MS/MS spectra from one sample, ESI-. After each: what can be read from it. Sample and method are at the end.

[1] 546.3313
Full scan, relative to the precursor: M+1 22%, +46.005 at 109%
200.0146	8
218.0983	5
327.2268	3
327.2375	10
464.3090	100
Unassigned. Retention time: 125 s. Energy setting: 30.

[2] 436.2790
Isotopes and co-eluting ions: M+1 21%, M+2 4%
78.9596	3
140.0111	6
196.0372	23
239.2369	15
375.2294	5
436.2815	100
Composition C21H43NO6P-; not identified further. (p = 1.00). Retention time: 126 s. Energy setting: 30.
Peak formulas, by exact mass: 78.9596 = O3P-; 140.0111 = C2H7NO4P-; 196.0372 = C5H11NO5P-; 239.2369 = C16H31O-; 375.2294 = C19H36O5P- (C2H7NO lost); 436.2815 = C21H43NO6P- precursor

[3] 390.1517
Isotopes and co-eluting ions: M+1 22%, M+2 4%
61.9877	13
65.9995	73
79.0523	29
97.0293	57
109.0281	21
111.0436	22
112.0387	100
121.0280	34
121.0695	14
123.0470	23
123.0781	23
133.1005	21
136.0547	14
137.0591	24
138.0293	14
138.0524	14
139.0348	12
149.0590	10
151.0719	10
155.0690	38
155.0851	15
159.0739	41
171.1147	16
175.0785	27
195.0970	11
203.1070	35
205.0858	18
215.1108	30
Composition C20H24NO7-; not identified further. (p = 0.93). Retention time: 131 s. Energy setting: 30.
Peak formulas, by exact mass: 65.9995 = C3NO-; 97.0293 = C5H5O2-; 109.0281 = C6H5O2-; 111.0436 = C6H7O2-; 112.0387 = C5H6NO2-; 121.0280 = C7H5O2-; 133.1005 = C10H13-; 137.0591 = C8H9O2-; 149.0590 = C9H9O2-; 155.0851 = C12H11-; 203.1070 = C13H15O2-; 205.0858 = C12H13O3-

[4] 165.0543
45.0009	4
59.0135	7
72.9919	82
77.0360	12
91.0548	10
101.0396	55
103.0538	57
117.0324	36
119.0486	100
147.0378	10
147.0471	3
C9H10O3, seen as [M-H]-. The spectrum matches 3-phenyllactic acid, O=C(O)C(O)Cc1ccccc1 (MSI level 2). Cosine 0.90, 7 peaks. Retention time: 132 s. Energy setting: 30.
Peak formulas, by exact mass: 72.9919 = C2HO3- (C7H8 lost); 91.0548 = C7H7- (piece *Cc1ccccc1); 101.0396 = C8H5- (CH2O2 + H2O lost); 103.0538 = C8H7- (CH2O3 lost); 117.0324 = C8H5O- (CH4O2 lost); 119.0486 = C8H7O- (CH2O2 lost)

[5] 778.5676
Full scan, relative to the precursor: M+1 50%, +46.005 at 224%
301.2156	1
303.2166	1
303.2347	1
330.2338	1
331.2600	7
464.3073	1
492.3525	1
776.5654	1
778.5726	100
Lipid PE O-40:5 (C45H82NO7P, [M-H]-); chains and positions are not fixed. (p = 0.92). Retention time: 133 s. Energy setting: 30.
Peak formulas, by exact mass: 301.2156 = C20H29O2-; 303.2347 = C20H31O2-; 331.2600 = C22H35O2-

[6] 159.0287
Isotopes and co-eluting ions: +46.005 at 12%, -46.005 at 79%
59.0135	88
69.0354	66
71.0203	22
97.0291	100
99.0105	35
Composition C6H7O5-; not identified further. (p = 1.00). Retention time: 136 s. Energy setting: 30.
Peak formulas, by exact mass: 59.0135 = C2H3O2-; 69.0354 = C4H5O- (C2H2O4 lost); 97.0291 = C5H5O2- (CH2O3 lost)

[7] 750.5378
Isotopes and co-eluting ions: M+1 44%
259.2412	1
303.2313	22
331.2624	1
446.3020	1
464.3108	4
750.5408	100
Ion C43H77NO7P-, likely [M-H]- of C43H78NO7P; structure open. (p = 0.98). Retention time: 136 s. Energy setting: 30.
Peak formulas, by exact mass: 303.2313 = C20H31O2-; 331.2624 = C22H35O2-; 464.3108 = C23H47NO6P-; 750.5408 = C43H77NO7P- precursor

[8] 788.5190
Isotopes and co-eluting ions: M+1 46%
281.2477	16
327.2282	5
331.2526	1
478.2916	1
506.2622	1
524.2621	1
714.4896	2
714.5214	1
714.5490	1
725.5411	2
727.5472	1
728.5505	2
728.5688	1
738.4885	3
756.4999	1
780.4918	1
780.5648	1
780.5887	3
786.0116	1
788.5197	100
Lipid PE 40:7 (C45H76NO8P, [M-H]-); chains and positions are not fixed. (p = 1.00). Retention time: 139 s. Energy setting: 30.
Peak formulas, by exact mass: 281.2477 = C18H33O2-; 327.2282 = C15H36O5P-; 506.2622 = C27H41NO6P-; 756.4999 = C44H71NO7P- (CH4O lost); 788.5197 = C45H75NO8P- precursor

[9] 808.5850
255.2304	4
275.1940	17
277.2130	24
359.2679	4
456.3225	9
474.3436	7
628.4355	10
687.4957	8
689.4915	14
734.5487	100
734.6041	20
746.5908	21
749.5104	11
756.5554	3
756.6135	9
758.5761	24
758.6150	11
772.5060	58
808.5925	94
Composition C46H83NO8P-; not identified further. Another ion of the same compound would help confirm this. (p = 0.92). Retention time: 142 s. Energy setting: 30.
Peak formulas, by exact mass: 255.2304 = C16H31O2-; 456.3225 = C25H47NO4P-; 628.4355 = C34H63NO7P-; 687.4957 = C38H72O8P-; 749.5104 = C43H74O8P- (C3H9N lost); 808.5925 = C46H83NO8P- precursor

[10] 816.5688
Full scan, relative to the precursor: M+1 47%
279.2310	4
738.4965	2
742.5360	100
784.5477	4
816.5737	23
Lipid PC 34:2 (C42H80NO8P, [M+CH3COO]-); chains and positions are not fixed. (p = 0.95). Retention time: 142 s. Energy setting: 30.
Peak formulas, by exact mass: 279.2310 = C18H31O2-; 742.5360 = C41H77NO8P- (C3H6O2 lost); 816.5737 = C44H83NO10P- precursor

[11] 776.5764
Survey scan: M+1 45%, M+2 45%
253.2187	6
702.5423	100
Ion C42H83NO9P-, likely [M+CH3COO]- of C40H80NO7P; structure open. Likely class: Glycerophospholipids. (p = 0.92). Retention time: 143 s. Energy setting: 30.
Peak formulas, by exact mass: 253.2187 = C16H29O2-; 702.5423 = C39H77NO7P- (C3H6O2 lost)

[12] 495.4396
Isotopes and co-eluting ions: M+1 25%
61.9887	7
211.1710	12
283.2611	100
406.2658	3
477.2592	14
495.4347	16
Ion C31H59O4-, likely [M-H]- of C31H60O4; structure open. (p = 0.96). Retention time: 145 s. Energy setting: 30.
Possible structures for C31H60O4 [M-H]- (probability): 7-octadecanoyloxytridecanoic acid, CCCCCCCCCCCCCCCCCC(=O)OC(CCCCCC)CCCCCC(=O)O: 45%; 3-octadecanoyloxytridecanoic acid, CCCCCCCCCCCCCCCCCC(=O)OC(CCCCCCCCCC)CC(=O)O: 11%; none of these: 44%
Peak formulas, by exact mass: 211.1710 = C13H23O2-; 283.2611 = C18H35O2-

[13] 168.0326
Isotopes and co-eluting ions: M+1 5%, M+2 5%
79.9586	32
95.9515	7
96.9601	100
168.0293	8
Ion C4H10NO4S-, likely [M-H]- of C4H11NO4S; structure open. (p = 1.00). Retention time: 146 s. Energy setting: 30.
Possible structures for C4H11NO4S [M-H]- (probability): [2-(dimethylamino)ethoxy]sulfonic acid, CN(C)CCOS(=O)(=O)O: 18%; 2-(ethylamino)ethyl hydrogen sulfate, CCNCCOS(=O)(=O)O: 7%; (2-amino-2-methylpropyl) hydrogen sulfate, CC(C)(N)COS(=O)(=O)O: 3%; none of these: 72%
Peak formulas, by exact mass: 96.9601 = HO4S- (C4H9N lost)

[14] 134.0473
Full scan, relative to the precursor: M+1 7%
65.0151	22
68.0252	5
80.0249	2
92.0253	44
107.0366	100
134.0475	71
Neutral formula C5H5N5 ([M-H]-); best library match Adenine, SMILES Nc1ncnc2[nH]cnc12. Retention time: 155 s. Energy setting: 30.
Peak formulas, by exact mass: 65.0151 = C3HN2- (C2H3N3 lost); 80.0249 = C3H2N3- (C2H2N2 lost); 92.0253 = C4H2N3- (CH2N2 lost); 107.0366 = C4H3N4- (HCN lost); 134.0475 = C5H4N5- precursor

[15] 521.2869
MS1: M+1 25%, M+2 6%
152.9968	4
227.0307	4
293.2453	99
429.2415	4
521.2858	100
Level 3: LPG 19:2 | C25H47O9P | [M-H]-. Retention time: 155 s. Energy setting: 30.
Peak formulas, by exact mass: 152.9968 = C3H6O5P-; 227.0307 = C6H12O7P-; 293.2453 = C19H33O2-; 521.2858 = C25H46O9P- precursor

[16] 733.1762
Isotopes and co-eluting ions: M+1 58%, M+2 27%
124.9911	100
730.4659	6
No confident match or formula. Retention time: 156 s. Energy setting: 30.

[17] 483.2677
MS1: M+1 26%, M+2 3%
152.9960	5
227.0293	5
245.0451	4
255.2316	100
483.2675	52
Level 3: LPG 16:0 | C22H45O9P | [M-H]-. Retention time: 158 s. Energy setting: 30.
Peak formulas, by exact mass: 152.9960 = C3H6O5P-; 255.2316 = C16H31O2-; 483.2675 = C22H44O9P- precursor

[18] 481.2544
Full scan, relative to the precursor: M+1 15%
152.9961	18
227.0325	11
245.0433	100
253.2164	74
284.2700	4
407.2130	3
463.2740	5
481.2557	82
LPG 16:1, C22H43O9P, [M-H]-; lysophosphatidylglycerol by its class-specific fragments. The chain is known only by its carbons and double bonds. Retention time: 159 s. Energy setting: 30.
Peak formulas, by exact mass: 152.9961 = C3H6O5P-; 253.2164 = C16H29O2-; 481.2557 = C22H42O9P- precursor

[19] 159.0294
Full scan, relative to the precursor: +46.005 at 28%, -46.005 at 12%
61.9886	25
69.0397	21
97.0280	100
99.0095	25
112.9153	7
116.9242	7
Composition C6H7O5-; not identified further. (p = 1.00). Retention time: 167 s. Energy setting: 30.
Peak formulas, by exact mass: 97.0280 = C5H5O2- (CH2O3 lost); 99.0095 = C4H3O3- (C2H4O2 lost)

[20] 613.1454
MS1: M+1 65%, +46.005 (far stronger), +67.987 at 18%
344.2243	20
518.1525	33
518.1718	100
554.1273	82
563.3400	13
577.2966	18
Unknown. Retention time: 175 s. Energy setting: 30.

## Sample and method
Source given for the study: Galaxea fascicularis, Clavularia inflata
Acquired on: ABI Sciex 6600 TripleTOF
Time: 72 h
Method: HILIC, negative mode
Material: whole coral holobiont
Treatment: control (27 °C)
Sample: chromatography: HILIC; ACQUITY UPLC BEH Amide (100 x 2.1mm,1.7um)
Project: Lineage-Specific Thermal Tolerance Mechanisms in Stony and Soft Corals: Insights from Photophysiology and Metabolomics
